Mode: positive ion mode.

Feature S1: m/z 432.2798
415.2499(6), 199.1991(4), 177.1115(17) "C8H17O4+", 133.0857(56) "C6H13O3+", 89.0597(100) "C4H9O2+"
What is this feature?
[M+NH4]+ of C18H38O10: Nonaethylene glycol, OCCOCCOCCOCCOCCOCCOCCOCCOCCO, or an isomer much like it. Class: Organooxygen compounds. Estimated probability 0.94. Elutes at 1.9 min.
Structure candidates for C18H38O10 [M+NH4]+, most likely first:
  Nonaethylene glycol, OCCOCCOCCOCCOCCOCCOCCOCCOCCO, p=49%
  something else, p=51%

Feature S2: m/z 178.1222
178.1223(100) "C11H16NO+ precursor", 155.9746(6), 141.8333(4), 119.0491(49) "C8H7O+ (loss of C3H9N)", 117.0649(4), 91.0543(14) "C7H7+ (loss of C4H9NO)", 88.0214(5), 58.0654(18) "C3H8N+"
Best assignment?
Composition C11H16NO+; not identified further. Estimated probability 1.00. Elutes at 1.8 min.
Structure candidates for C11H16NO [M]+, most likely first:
  (3-formylphenyl)methyl-trimethylazanium, C[N+](C)(C)Cc1cccc(C=O)c1, p=18%
  (2-formylphenyl)methyl-trimethylazanium, C[N+](C)(C)Cc1ccccc1C=O, p=18%
  trimethyl(phenacyl)azanium, C[N+](C)(C)CC(=O)c1ccccc1, p=16%
  (4-formylphenyl)methyl-trimethylazanium, C[N+](C)(C)Cc1ccc(C=O)cc1, p=4%
  something else, p=44%

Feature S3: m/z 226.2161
226.2165(100) "C14H28NO+ precursor", 209.1537(9), 158.0539(7), 100.0759(10) "C5H10NO+", 97.1011(10) "C7H13+", 83.0858(8) "C6H11+", 57.0703(10) "C4H9+"
Annotation?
Composition C14H28NO+; not identified further. Estimated probability 0.99. Elutes at 2.2 min.
Structure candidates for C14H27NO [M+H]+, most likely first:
  Penicimumide, CCCCCCC(C)CC(C)C=CC(N)=O, p=8%
  CC(=CCC(C)(C)C=NO)CCCC(C)C (in silico), p=5%
  something else, p=87%

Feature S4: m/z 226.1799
226.1803(97) "C13H24NO2+ precursor", 208.1704(16) "C13H22NO+ (loss of H2O)", 198.1848(12) "C12H24NO+ (loss of CO)", 181.1779(9), 180.1743(100) "C12H22N+ (loss of CH2O2)", 163.1487(19) "C12H19+ (loss of CH5NO2)", 138.1278(9) "C9H16N+ (loss of C4H8O2)", 109.1012(9) "C8H13+", 107.0857(12) "C8H11+", 100.0755(68) "C5H10NO+", 97.1015(17) "C7H13+", 97.0649(7) "C6H9O+", 95.0855(18) "C7H11+", 93.0697(13) "C7H9+", 86.0602(15) "C4H8NO+", 83.0858(39) "C6H11+", 81.0701(41) "C6H9+", 71.0496(7) "C4H7O+", 70.0103(7), 69.0701(17) "C5H9+", 67.0546(12) "C5H7+", 57.0704(14) "C4H9+", 55.0548(18) "C4H7+"
What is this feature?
Composition C13H24NO2+; not identified further. Estimated probability 1.00. Elutes at 2.2 min.

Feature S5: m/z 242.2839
242.2838(100) "C16H36N+ precursor", 226.0816(3), 164.9711(2), 130.1594(10) "C8H20N+", 88.0761(2), 71.0858(21) "C5H11+", 69.8865(2), 57.0702(16) "C4H9+"
Annotation?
Composition C16H36N+; not identified further. Class: Organonitrogen compounds. Estimated probability 1.00. Elutes at 2.4 min.

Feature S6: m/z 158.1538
158.1537(100) "C9H20NO+ precursor", 117.9593(4), 102.0912(44) "C5H12NO+ (loss of C4H8)", 57.0703(11) "C4H9+"
What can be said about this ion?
C9H20NO+; most likely C9H19NO as [M+H]+. No structure assigned. Estimated probability 0.98. Elutes at 2.3 min.

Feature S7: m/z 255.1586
255.1582(9) "C14H23O4+ precursor", 196.1413(5), 195.1376(100) "C12H19O2+ (loss of C2H4O2)", 191.1429(6) "C13H19O+ (loss of CH2O2 + H2O)", 167.1428(9) "C11H19O+ (loss of C3H4O3)", 151.1479(11) "C11H19+", 149.1323(13) "C11H17+", 139.0751(12) "C8H11O2+", 137.0961(5) "C9H13O+", 125.0958(4) "C8H13O+", 109.1010(18) "C8H13+", 100.0753(5), 95.0854(5) "C7H11+", 57.0703(10) "C4H9+"
Best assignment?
Composition C14H23O4+; not identified further. Estimated probability 0.99. Elutes at 2.3 min.

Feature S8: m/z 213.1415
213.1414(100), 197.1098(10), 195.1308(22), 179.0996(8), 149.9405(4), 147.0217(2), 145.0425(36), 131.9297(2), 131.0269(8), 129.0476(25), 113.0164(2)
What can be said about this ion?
No annotation. Elutes at 2.1 min.

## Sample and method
Acquired on: Q Exactive
Sample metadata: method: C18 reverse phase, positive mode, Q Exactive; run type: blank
Data set: ONR Primary - Stool
Repository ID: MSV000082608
